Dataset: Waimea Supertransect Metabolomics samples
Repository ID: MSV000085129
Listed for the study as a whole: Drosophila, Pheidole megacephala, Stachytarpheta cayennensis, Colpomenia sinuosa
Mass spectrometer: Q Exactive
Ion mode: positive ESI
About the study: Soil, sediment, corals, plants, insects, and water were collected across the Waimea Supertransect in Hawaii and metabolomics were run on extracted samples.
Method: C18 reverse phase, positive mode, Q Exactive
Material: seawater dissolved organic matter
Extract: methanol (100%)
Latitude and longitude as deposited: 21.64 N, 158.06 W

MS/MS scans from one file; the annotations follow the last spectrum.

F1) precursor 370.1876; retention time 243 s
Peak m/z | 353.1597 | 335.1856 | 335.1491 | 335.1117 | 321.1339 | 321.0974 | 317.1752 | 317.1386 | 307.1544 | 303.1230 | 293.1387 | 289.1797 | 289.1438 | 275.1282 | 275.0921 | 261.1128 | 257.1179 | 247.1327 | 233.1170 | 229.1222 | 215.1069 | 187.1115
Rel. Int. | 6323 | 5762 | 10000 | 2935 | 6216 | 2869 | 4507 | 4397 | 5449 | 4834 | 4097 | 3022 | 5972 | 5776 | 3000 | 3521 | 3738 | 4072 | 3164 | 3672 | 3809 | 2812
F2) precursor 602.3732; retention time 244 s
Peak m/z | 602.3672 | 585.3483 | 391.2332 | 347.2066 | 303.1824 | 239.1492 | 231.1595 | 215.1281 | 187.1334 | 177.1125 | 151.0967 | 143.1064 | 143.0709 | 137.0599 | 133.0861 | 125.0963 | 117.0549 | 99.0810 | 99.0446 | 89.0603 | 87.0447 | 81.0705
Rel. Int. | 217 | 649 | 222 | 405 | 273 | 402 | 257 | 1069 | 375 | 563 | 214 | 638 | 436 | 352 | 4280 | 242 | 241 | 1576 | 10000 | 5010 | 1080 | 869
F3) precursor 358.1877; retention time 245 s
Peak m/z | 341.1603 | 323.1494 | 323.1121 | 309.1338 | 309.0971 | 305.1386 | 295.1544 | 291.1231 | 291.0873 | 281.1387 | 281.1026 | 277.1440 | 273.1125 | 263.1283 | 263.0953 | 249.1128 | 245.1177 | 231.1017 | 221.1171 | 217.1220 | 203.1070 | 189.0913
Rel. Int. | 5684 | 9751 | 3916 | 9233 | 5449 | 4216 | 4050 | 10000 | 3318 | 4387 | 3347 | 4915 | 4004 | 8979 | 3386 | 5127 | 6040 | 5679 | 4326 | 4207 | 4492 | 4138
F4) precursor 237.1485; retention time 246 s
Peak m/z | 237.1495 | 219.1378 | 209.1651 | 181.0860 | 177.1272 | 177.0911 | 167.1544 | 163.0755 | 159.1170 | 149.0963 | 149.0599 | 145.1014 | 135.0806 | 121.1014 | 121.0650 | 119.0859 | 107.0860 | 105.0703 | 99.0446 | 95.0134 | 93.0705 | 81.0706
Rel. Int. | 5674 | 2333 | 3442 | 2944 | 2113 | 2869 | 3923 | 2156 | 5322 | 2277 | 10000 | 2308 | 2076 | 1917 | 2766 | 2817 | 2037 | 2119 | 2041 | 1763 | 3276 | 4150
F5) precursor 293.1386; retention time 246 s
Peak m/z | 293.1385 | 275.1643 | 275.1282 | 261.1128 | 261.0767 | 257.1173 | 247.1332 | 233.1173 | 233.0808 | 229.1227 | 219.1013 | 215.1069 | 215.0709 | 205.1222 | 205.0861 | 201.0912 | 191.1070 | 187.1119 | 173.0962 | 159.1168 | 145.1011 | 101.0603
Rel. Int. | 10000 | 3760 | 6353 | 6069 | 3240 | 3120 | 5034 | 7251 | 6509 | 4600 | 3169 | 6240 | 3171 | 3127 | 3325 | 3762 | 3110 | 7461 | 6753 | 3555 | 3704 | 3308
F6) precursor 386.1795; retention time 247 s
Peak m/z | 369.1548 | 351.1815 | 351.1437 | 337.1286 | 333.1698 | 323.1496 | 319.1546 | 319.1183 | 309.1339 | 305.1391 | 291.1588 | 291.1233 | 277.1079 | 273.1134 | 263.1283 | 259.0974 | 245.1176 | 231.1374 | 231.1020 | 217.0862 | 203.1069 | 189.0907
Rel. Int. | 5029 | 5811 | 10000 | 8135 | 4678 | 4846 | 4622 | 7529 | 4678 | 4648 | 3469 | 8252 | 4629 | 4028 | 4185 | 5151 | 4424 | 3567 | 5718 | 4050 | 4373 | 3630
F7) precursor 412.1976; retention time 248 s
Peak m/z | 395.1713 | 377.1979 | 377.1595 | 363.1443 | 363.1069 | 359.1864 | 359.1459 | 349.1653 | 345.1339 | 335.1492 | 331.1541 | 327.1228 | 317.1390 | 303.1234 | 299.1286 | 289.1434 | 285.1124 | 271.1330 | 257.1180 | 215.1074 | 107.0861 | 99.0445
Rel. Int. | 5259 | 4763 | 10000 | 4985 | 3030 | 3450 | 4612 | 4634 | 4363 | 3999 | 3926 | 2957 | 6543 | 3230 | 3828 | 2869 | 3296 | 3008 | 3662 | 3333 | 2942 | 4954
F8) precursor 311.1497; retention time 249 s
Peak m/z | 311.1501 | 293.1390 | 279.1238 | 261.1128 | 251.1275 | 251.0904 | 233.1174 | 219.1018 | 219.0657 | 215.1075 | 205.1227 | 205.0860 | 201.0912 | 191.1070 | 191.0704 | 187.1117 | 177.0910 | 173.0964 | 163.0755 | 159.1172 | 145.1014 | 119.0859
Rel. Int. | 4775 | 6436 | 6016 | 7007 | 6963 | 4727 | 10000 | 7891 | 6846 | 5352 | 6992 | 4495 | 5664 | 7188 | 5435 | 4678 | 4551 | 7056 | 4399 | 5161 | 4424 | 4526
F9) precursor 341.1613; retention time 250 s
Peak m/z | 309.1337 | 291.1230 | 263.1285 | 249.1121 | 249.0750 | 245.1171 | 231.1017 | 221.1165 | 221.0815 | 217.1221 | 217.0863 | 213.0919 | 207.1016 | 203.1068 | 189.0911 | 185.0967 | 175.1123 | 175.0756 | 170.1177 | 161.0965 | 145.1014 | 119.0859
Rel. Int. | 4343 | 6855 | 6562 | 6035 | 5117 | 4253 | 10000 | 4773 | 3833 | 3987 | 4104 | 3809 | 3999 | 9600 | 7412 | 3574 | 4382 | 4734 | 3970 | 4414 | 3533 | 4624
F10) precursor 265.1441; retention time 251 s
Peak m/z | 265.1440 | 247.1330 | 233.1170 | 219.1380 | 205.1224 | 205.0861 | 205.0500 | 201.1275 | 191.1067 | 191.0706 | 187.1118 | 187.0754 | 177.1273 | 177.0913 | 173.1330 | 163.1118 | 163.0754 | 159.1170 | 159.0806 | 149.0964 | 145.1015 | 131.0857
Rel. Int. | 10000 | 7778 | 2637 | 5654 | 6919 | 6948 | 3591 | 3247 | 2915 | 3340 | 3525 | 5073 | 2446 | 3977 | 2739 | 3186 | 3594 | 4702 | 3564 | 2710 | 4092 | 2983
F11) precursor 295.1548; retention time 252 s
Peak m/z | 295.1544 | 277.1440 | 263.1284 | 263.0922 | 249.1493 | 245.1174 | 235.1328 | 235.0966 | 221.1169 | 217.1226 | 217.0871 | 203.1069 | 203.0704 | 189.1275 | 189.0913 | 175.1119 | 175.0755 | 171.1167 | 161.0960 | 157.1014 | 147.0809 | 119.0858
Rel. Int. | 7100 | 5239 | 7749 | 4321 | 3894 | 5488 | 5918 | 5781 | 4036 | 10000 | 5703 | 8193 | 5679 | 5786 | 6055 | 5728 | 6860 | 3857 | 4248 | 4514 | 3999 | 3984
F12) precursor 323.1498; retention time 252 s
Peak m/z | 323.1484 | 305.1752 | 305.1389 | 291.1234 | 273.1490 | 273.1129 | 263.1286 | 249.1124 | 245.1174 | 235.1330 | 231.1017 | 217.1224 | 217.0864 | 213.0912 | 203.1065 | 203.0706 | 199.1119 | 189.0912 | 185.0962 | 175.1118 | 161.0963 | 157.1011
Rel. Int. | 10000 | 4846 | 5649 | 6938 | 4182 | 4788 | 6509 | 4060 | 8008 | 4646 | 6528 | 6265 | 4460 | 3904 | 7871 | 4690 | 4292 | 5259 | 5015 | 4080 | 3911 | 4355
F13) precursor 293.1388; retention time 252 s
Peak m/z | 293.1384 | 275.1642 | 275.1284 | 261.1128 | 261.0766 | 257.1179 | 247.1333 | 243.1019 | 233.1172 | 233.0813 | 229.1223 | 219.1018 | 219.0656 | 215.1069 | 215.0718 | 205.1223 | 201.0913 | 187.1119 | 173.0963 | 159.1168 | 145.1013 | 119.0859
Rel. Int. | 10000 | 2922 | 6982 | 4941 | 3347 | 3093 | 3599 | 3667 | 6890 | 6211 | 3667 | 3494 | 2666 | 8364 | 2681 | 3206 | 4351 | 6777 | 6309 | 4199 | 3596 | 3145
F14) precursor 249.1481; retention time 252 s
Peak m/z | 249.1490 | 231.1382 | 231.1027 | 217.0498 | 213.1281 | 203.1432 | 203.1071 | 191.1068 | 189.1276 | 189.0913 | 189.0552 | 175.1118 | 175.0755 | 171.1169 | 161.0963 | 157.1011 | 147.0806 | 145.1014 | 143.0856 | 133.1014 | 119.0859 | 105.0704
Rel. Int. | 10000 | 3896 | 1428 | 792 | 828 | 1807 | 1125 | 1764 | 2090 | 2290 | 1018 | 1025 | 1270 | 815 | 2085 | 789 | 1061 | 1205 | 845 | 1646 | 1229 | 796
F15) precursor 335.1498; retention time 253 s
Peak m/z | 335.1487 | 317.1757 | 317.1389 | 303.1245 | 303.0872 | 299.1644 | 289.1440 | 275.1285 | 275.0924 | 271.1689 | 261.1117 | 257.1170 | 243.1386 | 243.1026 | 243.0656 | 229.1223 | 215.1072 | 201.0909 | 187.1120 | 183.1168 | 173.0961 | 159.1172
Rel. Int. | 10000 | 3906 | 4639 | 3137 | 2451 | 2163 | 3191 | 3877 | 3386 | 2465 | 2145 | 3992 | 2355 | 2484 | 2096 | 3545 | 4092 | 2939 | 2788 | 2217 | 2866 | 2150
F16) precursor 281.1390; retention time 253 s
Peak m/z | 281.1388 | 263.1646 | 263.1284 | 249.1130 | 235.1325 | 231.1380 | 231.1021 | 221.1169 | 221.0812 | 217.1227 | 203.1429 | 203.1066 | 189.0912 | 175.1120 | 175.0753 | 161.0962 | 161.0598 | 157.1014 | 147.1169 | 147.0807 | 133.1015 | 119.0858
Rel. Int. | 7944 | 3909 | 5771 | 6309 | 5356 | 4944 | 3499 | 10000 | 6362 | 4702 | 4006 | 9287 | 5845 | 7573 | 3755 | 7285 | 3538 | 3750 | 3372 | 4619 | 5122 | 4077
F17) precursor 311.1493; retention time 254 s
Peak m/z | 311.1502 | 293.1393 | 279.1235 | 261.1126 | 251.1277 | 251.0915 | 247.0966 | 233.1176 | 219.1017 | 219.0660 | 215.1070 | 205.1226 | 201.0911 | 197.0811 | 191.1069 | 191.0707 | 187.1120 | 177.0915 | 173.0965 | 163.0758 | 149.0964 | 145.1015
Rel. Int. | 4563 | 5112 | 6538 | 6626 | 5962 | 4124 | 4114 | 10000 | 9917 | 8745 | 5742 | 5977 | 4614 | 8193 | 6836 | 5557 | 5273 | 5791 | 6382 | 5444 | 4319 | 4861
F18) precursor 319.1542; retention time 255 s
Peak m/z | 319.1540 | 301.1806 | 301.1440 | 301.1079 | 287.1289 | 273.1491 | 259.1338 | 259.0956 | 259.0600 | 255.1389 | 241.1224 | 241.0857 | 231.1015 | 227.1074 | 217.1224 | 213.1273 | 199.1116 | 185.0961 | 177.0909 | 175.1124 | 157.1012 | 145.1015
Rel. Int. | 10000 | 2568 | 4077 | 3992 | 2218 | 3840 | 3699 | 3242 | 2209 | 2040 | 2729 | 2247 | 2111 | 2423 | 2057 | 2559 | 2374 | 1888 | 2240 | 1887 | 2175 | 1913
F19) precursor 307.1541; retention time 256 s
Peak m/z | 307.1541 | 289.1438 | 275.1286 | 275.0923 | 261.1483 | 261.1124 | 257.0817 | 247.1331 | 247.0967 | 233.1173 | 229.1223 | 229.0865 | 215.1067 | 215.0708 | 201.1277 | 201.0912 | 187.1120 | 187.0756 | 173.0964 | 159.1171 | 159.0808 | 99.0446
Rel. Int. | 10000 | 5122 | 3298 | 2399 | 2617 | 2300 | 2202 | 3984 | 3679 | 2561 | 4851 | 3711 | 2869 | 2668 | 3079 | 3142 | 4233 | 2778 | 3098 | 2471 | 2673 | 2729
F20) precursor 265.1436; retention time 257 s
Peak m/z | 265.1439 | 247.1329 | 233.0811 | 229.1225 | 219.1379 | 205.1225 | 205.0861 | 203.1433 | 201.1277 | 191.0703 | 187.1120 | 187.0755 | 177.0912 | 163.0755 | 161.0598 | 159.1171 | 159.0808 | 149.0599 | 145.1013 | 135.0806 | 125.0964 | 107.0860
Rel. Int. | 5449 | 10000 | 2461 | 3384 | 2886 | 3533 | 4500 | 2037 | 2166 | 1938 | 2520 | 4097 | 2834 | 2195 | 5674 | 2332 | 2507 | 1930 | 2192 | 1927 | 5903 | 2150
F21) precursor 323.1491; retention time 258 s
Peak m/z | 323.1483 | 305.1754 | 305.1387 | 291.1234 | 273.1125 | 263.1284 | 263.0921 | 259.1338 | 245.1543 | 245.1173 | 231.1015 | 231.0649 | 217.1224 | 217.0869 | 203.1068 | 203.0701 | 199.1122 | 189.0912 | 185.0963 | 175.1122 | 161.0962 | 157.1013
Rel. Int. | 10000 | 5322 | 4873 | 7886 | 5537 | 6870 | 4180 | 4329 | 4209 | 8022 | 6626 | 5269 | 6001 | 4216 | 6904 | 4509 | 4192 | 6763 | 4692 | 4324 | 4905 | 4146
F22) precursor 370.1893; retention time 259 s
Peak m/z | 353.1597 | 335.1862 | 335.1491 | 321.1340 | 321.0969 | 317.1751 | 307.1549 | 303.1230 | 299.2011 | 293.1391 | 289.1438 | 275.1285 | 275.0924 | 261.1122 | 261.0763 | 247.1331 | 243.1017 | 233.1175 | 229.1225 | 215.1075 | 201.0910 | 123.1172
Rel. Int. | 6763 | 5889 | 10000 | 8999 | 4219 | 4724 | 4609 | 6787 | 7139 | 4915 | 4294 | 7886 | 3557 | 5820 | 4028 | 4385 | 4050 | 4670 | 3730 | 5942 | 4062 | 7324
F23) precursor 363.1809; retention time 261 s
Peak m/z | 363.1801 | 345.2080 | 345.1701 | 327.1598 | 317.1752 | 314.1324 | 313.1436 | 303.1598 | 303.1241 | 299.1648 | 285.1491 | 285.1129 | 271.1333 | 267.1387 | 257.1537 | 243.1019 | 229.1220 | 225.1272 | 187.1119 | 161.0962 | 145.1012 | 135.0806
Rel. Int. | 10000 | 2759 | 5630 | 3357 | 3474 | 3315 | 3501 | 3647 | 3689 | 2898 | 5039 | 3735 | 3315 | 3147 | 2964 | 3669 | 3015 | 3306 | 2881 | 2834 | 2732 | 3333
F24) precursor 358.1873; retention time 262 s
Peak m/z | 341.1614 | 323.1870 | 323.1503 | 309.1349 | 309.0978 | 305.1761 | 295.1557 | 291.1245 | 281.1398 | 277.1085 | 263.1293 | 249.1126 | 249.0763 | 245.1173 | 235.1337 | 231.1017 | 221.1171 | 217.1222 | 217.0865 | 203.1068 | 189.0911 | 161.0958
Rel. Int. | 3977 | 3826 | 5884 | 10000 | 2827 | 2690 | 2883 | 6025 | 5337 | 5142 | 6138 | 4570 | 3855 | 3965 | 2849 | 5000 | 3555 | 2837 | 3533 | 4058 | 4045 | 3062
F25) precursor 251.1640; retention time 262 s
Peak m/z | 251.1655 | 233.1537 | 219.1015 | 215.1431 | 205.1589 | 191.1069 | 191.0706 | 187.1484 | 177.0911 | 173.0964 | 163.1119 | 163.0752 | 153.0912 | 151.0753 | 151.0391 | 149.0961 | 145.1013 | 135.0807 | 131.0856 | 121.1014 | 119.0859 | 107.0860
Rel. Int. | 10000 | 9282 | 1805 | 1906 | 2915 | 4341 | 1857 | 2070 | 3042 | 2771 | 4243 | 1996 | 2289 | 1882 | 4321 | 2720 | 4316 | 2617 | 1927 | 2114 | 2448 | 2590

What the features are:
F1 (370.1876): C18H28NO7+; most likely C18H24O7 as [M+NH4]+. No structure assigned.
Annotated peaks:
- m/z 187.1115 C13H15O+
- m/z 229.1222 C15H17O2+
- m/z 233.1170 C14H17O3+
- m/z 247.1327 C15H19O3+
- m/z 257.1179 C16H17O3+
- m/z 261.1128 C15H17O4+
- m/z 275.0921 C15H15O5+ (C3H13NO2 lost)
- m/z 275.1282 C16H19O4+ (C2H9NO3 lost)
- m/z 289.1438 C17H21O4+ (CH7NO3 lost)
- m/z 293.1387 C16H21O5+ (C2H7NO2 lost)
- m/z 303.1230 C17H19O5+ (CH9NO2 lost)
- m/z 307.1544 C17H23O5+ (CH5NO2 lost)
- m/z 317.1386 C18H21O5+ (2 H2O + NH3 lost)
- m/z 321.1339 C17H21O6+ (CH7NO lost)
- m/z 335.1491 C18H23O6+ (H2O + NH3 lost)
- m/z 353.1597 C18H25O7+ (NH3 lost)
F2 (602.3732): C27H56NO13+; most likely C27H52O13 as [M+NH4]+. No structure assigned.
Annotated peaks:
- m/z 81.0705 C6H9+
- m/z 87.0447 C4H7O2+
- m/z 89.0603 C4H9O2+
- m/z 99.0446 C5H7O2+
- m/z 99.0810 C6H11O+
- m/z 133.0861 C6H13O3+
- m/z 143.0709 C7H11O3+
- m/z 143.1064 C8H15O2+
- m/z 177.1125 C8H17O4+
- m/z 215.1281 C11H19O4+
- m/z 239.1492 C10H23O6+
- m/z 585.3483 C27H53O13+ (NH3 lost)
F3 (358.1877): C17H28NO7+; most likely C17H24O7 as [M+NH4]+. No structure assigned. Likely class: Prenol lipids.
Annotated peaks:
- m/z 189.0913 C12H13O2+
- m/z 217.1220 C14H17O2+
- m/z 221.1171 C13H17O3+
- m/z 231.1017 C14H15O3+
- m/z 245.1177 C15H17O3+
- m/z 249.1128 C14H17O4+
- m/z 263.1283 C15H19O4+ (C2H9NO3 lost)
- m/z 273.1125 C16H17O4+ (CH11NO3 lost)
- m/z 277.1440 C16H21O4+ (CH7NO3 lost)
- m/z 281.1026 C14H17O6+ (C3H11NO lost)
- m/z 281.1387 C15H21O5+ (C2H7NO2 lost)
- m/z 291.1231 C16H19O5+ (CH9NO2 lost)
- m/z 295.1544 C16H23O5+ (CH5NO2 lost)
- m/z 305.1386 C17H21O5+ (2 H2O + NH3 lost)
- m/z 309.1338 C16H21O6+ (CH7NO lost)
- m/z 323.1494 C17H23O6+ (H2O + NH3 lost)
- m/z 341.1603 C17H25O7+ (NH3 lost)
F4 (237.1485): The ion is C14H21O3+.
Annotated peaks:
- m/z 81.0706 C6H9+
- m/z 93.0705 C7H9+
- m/z 95.0134 C5H3O2+
- m/z 99.0446 C5H7O2+
- m/z 105.0703 C8H9+
- m/z 107.0860 C8H11+
- m/z 119.0859 C9H11+
- m/z 121.0650 C8H9O+
- m/z 121.1014 C9H13+
- m/z 135.0806 C9H11O+
- m/z 145.1014 C11H13+ (C3H8O3 lost)
- m/z 149.0599 C9H9O2+ (C5H12O lost)
- m/z 149.0963 C10H13O+ (C4H8O2 lost)
- m/z 159.1170 C12H15+ (C2H6O3 lost)
- m/z 163.0755 C10H11O2+ (C4H10O lost)
- m/z 177.0911 C11H13O2+ (C3H8O lost)
- m/z 177.1272 C12H17O+ (C2H4O2 lost)
- m/z 181.0860 C10H13O3+ (C4H8 lost)
- m/z 219.1378 C14H19O2+ (H2O lost)
- m/z 237.1495 precursor
F5 (293.1386): The ion is C16H21O5+.
Annotated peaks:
- m/z 101.0603 C5H9O2+
- m/z 145.1011 C11H13+
- m/z 159.1168 C12H15+
- m/z 173.0962 C12H13O+
- m/z 187.1119 C13H15O+
- m/z 191.1070 C12H15O2+
- m/z 201.0912 C13H13O2+ (C3H8O3 lost)
- m/z 205.0861 C12H13O3+ (C4H8O2 lost)
- m/z 205.1222 C13H17O2+ (C3H4O3 lost)
- m/z 215.0709 C13H11O3+ (C3H10O2 lost)
- m/z 215.1069 C14H15O2+ (C2H6O3 lost)
- m/z 219.1013 C13H15O3+ (C3H6O2 lost)
- m/z 229.1227 C15H17O2+ (CH2O2 + H2O lost)
- m/z 233.0808 C13H13O4+ (C3H8O lost)
- m/z 233.1173 C14H17O3+ (C2H4O2 lost)
- m/z 247.1332 C15H19O3+ (CH2O2 lost)
- m/z 257.1173 C16H17O3+ (2 H2O lost)
- m/z 261.1128 C15H17O4+ (CH4O lost)
- m/z 275.1282 C16H19O4+ (H2O lost)
- m/z 293.1385 precursor
F6 (386.1795): C18H28NO8+; most likely C18H24O8 as [M+NH4]+. No structure assigned.
Annotated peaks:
- m/z 189.0907 C12H13O2+
- m/z 203.1069 C13H15O2+
- m/z 245.1176 C15H17O3+
- m/z 259.0974 C15H15O4+
- m/z 263.1283 C15H19O4+
- m/z 273.1134 C16H17O4+
- m/z 277.1079 C15H17O5+
- m/z 291.1233 C16H19O5+ (C2H9NO3 lost)
- m/z 291.1588 C17H23O4+ (CH5NO4 lost)
- m/z 305.1391 C17H21O5+ (CH7NO3 lost)
- m/z 309.1339 C16H21O6+ (C2H7NO2 lost)
- m/z 319.1183 C17H19O6+ (CH9NO2 lost)
- m/z 323.1496 C17H23O6+ (CH5NO2 lost)
- m/z 337.1286 C17H21O7+ (CH7NO lost)
- m/z 351.1437 C18H23O7+ (H2O + NH3 lost)
- m/z 369.1548 C18H25O8+ (NH3 lost)
F7 (412.1976): C20H30NO8+; most likely C20H26O8 as [M+NH4]+. No structure assigned.
Annotated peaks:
- m/z 99.0445 C5H7O2+
- m/z 107.0861 C8H11+
- m/z 215.1074 C14H15O2+
- m/z 271.1330 C17H19O3+
- m/z 285.1124 C17H17O4+
- m/z 289.1434 C17H21O4+
- m/z 299.1286 C18H19O4+
- m/z 303.1234 C17H19O5+
- m/z 317.1390 C18H21O5+ (C2H9NO3 lost)
- m/z 327.1228 C19H19O5+ (CH11NO3 lost)
- m/z 331.1541 C19H23O5+ (CH7NO3 lost)
- m/z 335.1492 C18H23O6+ (C2H7NO2 lost)
- m/z 345.1339 C19H21O6+ (CH9NO2 lost)
- m/z 349.1653 C19H25O6+ (CH5NO2 lost)
- m/z 363.1443 C19H23O7+ (CH7NO lost)
- m/z 377.1595 C20H25O7+ (H2O + NH3 lost)
- m/z 395.1713 C20H27O8+ (NH3 lost)
F8 (311.1497): The ion is C16H23O6+.
Annotated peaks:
- m/z 119.0859 C9H11+
- m/z 145.1014 C11H13+
- m/z 159.1172 C12H15+
- m/z 163.0755 C10H11O2+
- m/z 173.0964 C12H13O+
- m/z 177.0910 C11H13O2+
- m/z 187.1117 C13H15O+
- m/z 191.0704 C11H11O3+
- m/z 191.1070 C12H15O2+
- m/z 201.0912 C13H13O2+
- m/z 205.0860 C12H13O3+
- m/z 205.1227 C13H17O2+
- m/z 215.1075 C14H15O2+ (C2H8O4 lost)
- m/z 219.1018 C13H15O3+ (C3H8O3 lost)
- m/z 233.1174 C14H17O3+ (C2H6O3 lost)
- m/z 251.1275 C14H19O4+ (C2H4O2 lost)
- m/z 261.1128 C15H17O4+ (CH6O2 lost)
- m/z 279.1238 C15H19O5+ (CH4O lost)
- m/z 293.1390 C16H21O5+ (H2O lost)
- m/z 311.1501 precursor
F9 (341.1613): C17H25O7+; most likely C17H24O7 as [M+H]+. No structure assigned.
Annotated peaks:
- m/z 119.0859 C9H11+
- m/z 145.1014 C11H13+
- m/z 161.0965 C11H13O+
- m/z 175.0756 C11H11O2+
- m/z 175.1123 C12H15O+
- m/z 185.0967 C13H13O+
- m/z 189.0911 C12H13O2+
- m/z 203.1068 C13H15O2+
- m/z 207.1016 C12H15O3+
- m/z 213.0919 C14H13O2+
- m/z 217.1221 C14H17O2+
- m/z 221.0815 C12H13O4+
- m/z 231.1017 C14H15O3+
- m/z 245.1171 C15H17O3+ (C2H8O4 lost)
- m/z 249.1121 C14H17O4+ (C3H8O3 lost)
- m/z 263.1285 C15H19O4+ (C2H6O3 lost)
- m/z 291.1230 C16H19O5+ (CH6O2 lost)
- m/z 309.1337 C16H21O6+ (CH4O lost)
F10 (265.1441): The ion is C15H21O4+.
Annotated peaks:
- m/z 131.0857 C10H11+
- m/z 145.1015 C11H13+
- m/z 149.0964 C10H13O+
- m/z 159.0806 C11H11O+
- m/z 159.1170 C12H15+
- m/z 163.0754 C10H11O2+
- m/z 163.1118 C11H15O+
- m/z 173.1330 C13H17+ (C2H4O4 lost)
- m/z 177.0913 C11H13O2+ (C4H8O2 lost)
- m/z 177.1273 C12H17O+ (C3H4O3 lost)
- m/z 187.0754 C12H11O2+ (C3H10O2 lost)
- m/z 187.1118 C13H15O+ (C2H6O3 lost)
- m/z 191.0706 C11H11O3+ (C4H10O lost)
- m/z 191.1067 C12H15O2+ (C3H6O2 lost)
- m/z 201.1275 C14H17O+ (CH2O2 + H2O lost)
- m/z 205.0861 C12H13O3+ (C3H8O lost)
- m/z 205.1224 C13H17O2+ (C2H4O2 lost)
- m/z 219.1380 C14H19O2+ (CH2O2 lost)
- m/z 233.1170 C14H17O3+ (CH4O lost)
- m/z 247.1330 C15H19O3+ (H2O lost)
- m/z 265.1440 precursor
F11 (295.1548): The ion is C16H23O5+.
Annotated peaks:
- m/z 119.0858 C9H11+
- m/z 147.0809 C10H11O+
- m/z 157.1014 C12H13+
- m/z 161.0960 C11H13O+
- m/z 171.1167 C13H15+
- m/z 175.0755 C11H11O2+
- m/z 175.1119 C12H15O+
- m/z 189.0913 C12H13O2+
- m/z 189.1275 C13H17O+
- m/z 203.1069 C13H15O2+ (C3H8O3 lost)
- m/z 217.0871 C13H13O3+ (C3H10O2 lost)
- m/z 217.1226 C14H17O2+ (C2H6O3 lost)
- m/z 221.1169 C13H17O3+ (C3H6O2 lost)
- m/z 235.0966 C13H15O4+ (C3H8O lost)
- m/z 235.1328 C14H19O3+ (C2H4O2 lost)
- m/z 245.1174 C15H17O3+ (CH6O2 lost)
- m/z 249.1493 C15H21O3+ (CH2O2 lost)
- m/z 263.1284 C15H19O4+ (CH4O lost)
- m/z 277.1440 C16H21O4+ (H2O lost)
- m/z 295.1544 precursor
F12 (323.1498): The ion is C17H23O6+.
Annotated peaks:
- m/z 157.1011 C12H13+
- m/z 161.0963 C11H13O+
- m/z 175.1118 C12H15O+
- m/z 185.0962 C13H13O+
- m/z 189.0912 C12H13O2+
- m/z 199.1119 C14H15O+
- m/z 203.0706 C12H11O3+
- m/z 203.1065 C13H15O2+
- m/z 213.0912 C14H13O2+
- m/z 217.0864 C13H13O3+
- m/z 217.1224 C14H17O2+
- m/z 231.1017 C14H15O3+ (C3H8O3 lost)
- m/z 235.1330 C14H19O3+ (C3H4O3 lost)
- m/z 245.1174 C15H17O3+ (C2H6O3 lost)
- m/z 249.1124 C14H17O4+ (C3H6O2 lost)
- m/z 263.1286 C15H19O4+ (C2H4O2 lost)
- m/z 273.1129 C16H17O4+ (CH6O2 lost)
- m/z 291.1234 C16H19O5+ (CH4O lost)
- m/z 305.1389 C17H21O5+ (H2O lost)
- m/z 323.1484 precursor
F13 (293.1388): The ion is C16H21O5+.
Annotated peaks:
- m/z 119.0859 C9H11+
- m/z 145.1013 C11H13+
- m/z 159.1168 C12H15+
- m/z 173.0963 C12H13O+
- m/z 187.1119 C13H15O+
- m/z 201.0913 C13H13O2+ (C3H8O3 lost)
- m/z 205.1223 C13H17O2+ (C3H4O3 lost)
- m/z 215.0718 C13H11O3+ (C3H10O2 lost)
- m/z 215.1069 C14H15O2+ (C2H6O3 lost)
- m/z 219.0656 C12H11O4+ (C4H10O lost)
- m/z 219.1018 C13H15O3+ (C3H6O2 lost)
- m/z 229.1223 C15H17O2+ (CH2O2 + H2O lost)
- m/z 233.0813 C13H13O4+ (C3H8O lost)
- m/z 233.1172 C14H17O3+ (C2H4O2 lost)
- m/z 243.1019 C15H15O3+ (CH6O2 lost)
- m/z 247.1333 C15H19O3+ (CH2O2 lost)
- m/z 257.1179 C16H17O3+ (2 H2O lost)
- m/z 261.1128 C15H17O4+ (CH4O lost)
- m/z 275.1284 C16H19O4+ (H2O lost)
- m/z 293.1384 precursor
F14 (249.1481): The ion is C15H21O3+.
Annotated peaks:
- m/z 105.0704 C8H9+
- m/z 119.0859 C9H11+
- m/z 133.1014 C10H13+
- m/z 143.0856 C11H11+
- m/z 145.1014 C11H13+
- m/z 147.0806 C10H11O+
- m/z 157.1011 C12H13+ (C3H8O3 lost)
- m/z 161.0963 C11H13O+ (C4H8O2 lost)
- m/z 171.1169 C13H15+ (C2H6O3 lost)
- m/z 175.0755 C11H11O2+ (C4H10O lost)
- m/z 175.1118 C12H15O+ (C3H6O2 lost)
- m/z 189.0913 C12H13O2+ (C3H8O lost)
- m/z 189.1276 C13H17O+ (C2H4O2 lost)
- m/z 191.1068 C12H15O2+ (C3H6O lost)
- m/z 203.1071 C13H15O2+ (C2H6O lost)
- m/z 203.1432 C14H19O+ (CH2O2 lost)
- m/z 213.1281 C15H17O+ (2 H2O lost)
- m/z 231.1382 C15H19O2+ (H2O lost)
- m/z 249.1490 precursor
F15 (335.1498): The ion is C18H23O6+.
Annotated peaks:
- m/z 159.1172 C12H15+
- m/z 173.0961 C12H13O+
- m/z 183.1168 C14H15+
- m/z 187.1120 C13H15O+
- m/z 201.0909 C13H13O2+
- m/z 215.1072 C14H15O2+
- m/z 229.1223 C15H17O2+
- m/z 243.1026 C15H15O3+ (C3H8O3 lost)
- m/z 243.1386 C16H19O2+ (C2H4O4 lost)
- m/z 257.1170 C16H17O3+ (C2H6O3 lost)
- m/z 261.1117 C15H17O4+ (C3H6O2 lost)
- m/z 275.0924 C15H15O5+ (C3H8O lost)
- m/z 275.1285 C16H19O4+ (C2H4O2 lost)
- m/z 289.1440 C17H21O4+ (CH2O2 lost)
- m/z 303.1245 C17H19O5+ (CH4O lost)
- m/z 317.1389 C18H21O5+ (H2O lost)
- m/z 335.1487 precursor
F16 (281.1390): The ion is C15H21O5+.
Annotated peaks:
- m/z 119.0858 C9H11+
- m/z 133.1015 C10H13+
- m/z 147.0807 C10H11O+
- m/z 147.1169 C11H15+
- m/z 157.1014 C12H13+
- m/z 161.0598 C10H9O2+
- m/z 161.0962 C11H13O+
- m/z 175.0753 C11H11O2+
- m/z 175.1120 C12H15O+
- m/z 189.0912 C12H13O2+ (C3H8O3 lost)
- m/z 203.1066 C13H15O2+ (C2H6O3 lost)
- m/z 203.1429 C14H19O+ (CH2O4 lost)
- m/z 217.1227 C14H17O2+ (CH2O2 + H2O lost)
- m/z 221.0812 C12H13O4+ (C3H8O lost)
- m/z 221.1169 C13H17O3+ (C2H4O2 lost)
- m/z 231.1021 C14H15O3+ (CH6O2 lost)
- m/z 235.1325 C14H19O3+ (CH2O2 lost)
- m/z 249.1130 C14H17O4+ (CH4O lost)
- m/z 263.1284 C15H19O4+ (H2O lost)
- m/z 281.1388 precursor
F17 (311.1493): C16H23O6+; most likely C16H22O6 as [M+H]+. No structure assigned.
Annotated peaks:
- m/z 145.1015 C11H13+
- m/z 149.0964 C10H13O+
- m/z 163.0758 C10H11O2+
- m/z 173.0965 C12H13O+
- m/z 177.0915 C11H13O2+
- m/z 187.1120 C13H15O+
- m/z 191.0707 C11H11O3+
- m/z 191.1069 C12H15O2+
- m/z 197.0811 C10H13O4+
- m/z 201.0911 C13H13O2+
- m/z 205.1226 C13H17O2+
- m/z 215.1070 C14H15O2+ (C2H8O4 lost)
- m/z 219.1017 C13H15O3+ (C3H8O3 lost)
- m/z 233.1176 C14H17O3+ (C2H6O3 lost)
- m/z 247.0966 C14H15O4+ (C2H8O2 lost)
- m/z 251.0915 C13H15O5+ (C3H8O lost)
- m/z 251.1277 C14H19O4+ (C2H4O2 lost)
- m/z 261.1126 C15H17O4+ (CH6O2 lost)
- m/z 279.1235 C15H19O5+ (CH4O lost)
- m/z 293.1393 C16H21O5+ (H2O lost)
- m/z 311.1502 precursor
F18 (319.1542): The ion is C18H23O5+.
Annotated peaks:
- m/z 145.1015 C11H13+
- m/z 157.1012 C12H13+
- m/z 175.1124 C12H15O+
- m/z 177.0909 C11H13O2+
- m/z 185.0961 C13H13O+
- m/z 199.1116 C14H15O+
- m/z 213.1273 C15H17O+
- m/z 217.1224 C14H17O2+
- m/z 227.1074 C15H15O2+ (C3H8O3 lost)
- m/z 231.1015 C14H15O3+ (C4H8O2 lost)
- m/z 241.0857 C15H13O3+ (C3H10O2 lost)
- m/z 241.1224 C16H17O2+ (C2H6O3 lost)
- m/z 255.1389 C17H19O2+ (CH2O2 + H2O lost)
- m/z 259.1338 C16H19O3+ (C2H4O2 lost)
- m/z 273.1491 C17H21O3+ (CH2O2 lost)
- m/z 287.1289 C17H19O4+ (CH4O lost)
- m/z 301.1440 C18H21O4+ (H2O lost)
- m/z 319.1540 precursor
F19 (307.1541): The ion is C17H23O5+.
Annotated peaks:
- m/z 99.0446 C5H7O2+
- m/z 159.0808 C11H11O+
- m/z 159.1171 C12H15+
- m/z 173.0964 C12H13O+
- m/z 187.0756 C12H11O2+
- m/z 187.1120 C13H15O+
- m/z 201.0912 C13H13O2+
- m/z 201.1277 C14H17O+
- m/z 215.1067 C14H15O2+ (C3H8O3 lost)
- m/z 229.0865 C14H13O3+ (C3H10O2 lost)
- m/z 229.1223 C15H17O2+ (C2H6O3 lost)
- m/z 233.1173 C14H17O3+ (C3H6O2 lost)
- m/z 247.0967 C14H15O4+ (C3H8O lost)
- m/z 247.1331 C15H19O3+ (C2H4O2 lost)
- m/z 261.1124 C15H17O4+ (C2H6O lost)
- m/z 261.1483 C16H21O3+ (CH2O2 lost)
- m/z 275.1286 C16H19O4+ (CH4O lost)
- m/z 289.1438 C17H21O4+ (H2O lost)
- m/z 307.1541 precursor
F20 (265.1436): Level 3: related to the [M+H]+ ion of parthenolide, C=C1C(=O)OC2C1CCC(C)=CCCC1(C)OC21, with +O (+15.9949 Da). So [M+H]+ of C15H20O4. Treat the relationship as a lead only.
Annotated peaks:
- m/z 107.0860 C8H11+
- m/z 125.0964 C8H13O+
- m/z 135.0806 C9H11O+
- m/z 145.1013 C11H13+
- m/z 149.0599 C9H9O2+
- m/z 159.0808 C11H11O+
- m/z 159.1171 C12H15+
- m/z 163.0755 C10H11O2+
- m/z 177.0912 C11H13O2+ (C4H8O2 lost)
- m/z 187.0755 C12H11O2+ (C3H10O2 lost)
- m/z 187.1120 C13H15O+ (C2H6O3 lost)
- m/z 191.0703 C11H11O3+ (C4H10O lost)
- m/z 201.1277 C14H17O+ (CH2O2 + H2O lost)
- m/z 203.1433 C14H19O+ (CH2O3 lost)
- m/z 205.0861 C12H13O3+ (C3H8O lost)
- m/z 205.1225 C13H17O2+ (C2H4O2 lost)
- m/z 219.1379 C14H19O2+ (CH2O2 lost)
- m/z 229.1225 C15H17O2+ (2 H2O lost)
- m/z 247.1329 C15H19O3+ (H2O lost)
- m/z 265.1439 precursor
F21 (323.1491): The ion is C17H23O6+.
Annotated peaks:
- m/z 157.1013 C12H13+
- m/z 161.0962 C11H13O+
- m/z 175.1122 C12H15O+
- m/z 185.0963 C13H13O+
- m/z 189.0912 C12H13O2+
- m/z 199.1122 C14H15O+
- m/z 203.0701 C12H11O3+
- m/z 203.1068 C13H15O2+
- m/z 217.0869 C13H13O3+
- m/z 217.1224 C14H17O2+
- m/z 231.1015 C14H15O3+ (C3H8O3 lost)
- m/z 245.1173 C15H17O3+ (C2H6O3 lost)
- m/z 245.1543 C16H21O2+ (CH2O4 lost)
- m/z 259.1338 C16H19O3+ (CH2O2 + H2O lost)
- m/z 263.0921 C14H15O5+ (C3H8O lost)
- m/z 263.1284 C15H19O4+ (C2H4O2 lost)
- m/z 273.1125 C16H17O4+ (CH6O2 lost)
- m/z 291.1234 C16H19O5+ (CH4O lost)
- m/z 305.1387 C17H21O5+ (H2O lost)
- m/z 323.1483 precursor
F22 (370.1893): C18H28NO7+; most likely C18H24O7 as [M+NH4]+. No structure assigned.
Annotated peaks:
- m/z 123.1172 C9H15+
- m/z 201.0910 C13H13O2+
- m/z 229.1225 C15H17O2+
- m/z 233.1175 C14H17O3+
- m/z 243.1017 C15H15O3+
- m/z 247.1331 C15H19O3+
- m/z 261.1122 C15H17O4+
- m/z 275.0924 C15H15O5+ (C3H13NO2 lost)
- m/z 275.1285 C16H19O4+ (C2H9NO3 lost)
- m/z 289.1438 C17H21O4+ (CH7NO3 lost)
- m/z 293.1391 C16H21O5+ (C2H7NO2 lost)
- m/z 303.1230 C17H19O5+ (CH9NO2 lost)
- m/z 307.1549 C17H23O5+ (CH5NO2 lost)
- m/z 321.1340 C17H21O6+ (CH7NO lost)
- m/z 335.1491 C18H23O6+ (H2O + NH3 lost)
- m/z 353.1597 C18H25O7+ (NH3 lost)
F23 (363.1809): Tentative composition C20H27O6+.
Annotated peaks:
- m/z 135.0806 C9H11O+
- m/z 145.1012 C11H13+
- m/z 161.0962 C11H13O+
- m/z 187.1119 C13H15O+
- m/z 225.1272 C16H17O+
- m/z 229.1220 C15H17O2+
- m/z 243.1019 C15H15O3+
- m/z 257.1537 C17H21O2+
- m/z 267.1387 C18H19O2+ (C2H8O4 lost)
- m/z 271.1333 C17H19O3+ (C3H8O3 lost)
- m/z 285.1129 C17H17O4+ (C3H10O2 lost)
- m/z 285.1491 C18H21O3+ (C2H6O3 lost)
- m/z 299.1648 C19H23O3+ (CH2O2 + H2O lost)
- m/z 303.1241 C17H19O5+ (C3H8O lost)
- m/z 303.1598 C18H23O4+ (C2H4O2 lost)
- m/z 313.1436 C19H21O4+ (CH6O2 lost)
- m/z 317.1752 C19H25O4+ (CH2O2 lost)
- m/z 327.1598 C20H23O4+ (2 H2O lost)
- m/z 345.1701 C20H25O5+ (H2O lost)
- m/z 363.1801 precursor
F24 (358.1873): C17H28NO7+; most likely C17H24O7 as [M+NH4]+. No structure assigned.
Annotated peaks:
- m/z 161.0958 C11H13O+
- m/z 189.0911 C12H13O2+
- m/z 217.1222 C14H17O2+
- m/z 221.1171 C13H17O3+
- m/z 231.1017 C14H15O3+
- m/z 235.1337 C14H19O3+
- m/z 245.1173 C15H17O3+
- m/z 249.1126 C14H17O4+
- m/z 263.1293 C15H19O4+ (C2H9NO3 lost)
- m/z 277.1085 C15H17O5+ (C2H11NO2 lost)
- m/z 281.1398 C15H21O5+ (C2H7NO2 lost)
- m/z 291.1245 C16H19O5+ (CH9NO2 lost)
- m/z 295.1557 C16H23O5+ (CH5NO2 lost)
- m/z 309.1349 C16H21O6+ (CH7NO lost)
- m/z 323.1503 C17H23O6+ (H2O + NH3 lost)
- m/z 341.1614 C17H25O7+ (NH3 lost)
F25 (251.1640): C15H23O3+; most likely C15H22O3 as [M+H]+. No structure assigned.
Annotated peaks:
- m/z 107.0860 C8H11+
- m/z 119.0859 C9H11+
- m/z 121.1014 C9H13+
- m/z 131.0856 C10H11+
- m/z 135.0807 C9H11O+
- m/z 145.1013 C11H13+
- m/z 149.0961 C10H13O+
- m/z 151.0391 C8H7O3+
- m/z 151.0753 C9H11O2+
- m/z 153.0912 C9H13O2+ (C6H10O lost)
- m/z 163.0752 C10H11O2+ (C5H12O lost)
- m/z 163.1119 C11H15O+ (C4H8O2 lost)
- m/z 173.0964 C12H13O+ (C3H10O2 lost)
- m/z 177.0911 C11H13O2+ (C4H10O lost)
- m/z 187.1484 C14H19+ (CH2O2 + H2O lost)
- m/z 191.1069 C12H15O2+ (C3H8O lost)
- m/z 205.1589 C14H21O+ (CH2O2 lost)
- m/z 215.1431 C15H19O+ (2 H2O lost)
- m/z 233.1537 C15H21O2+ (H2O lost)
- m/z 251.1655 precursor
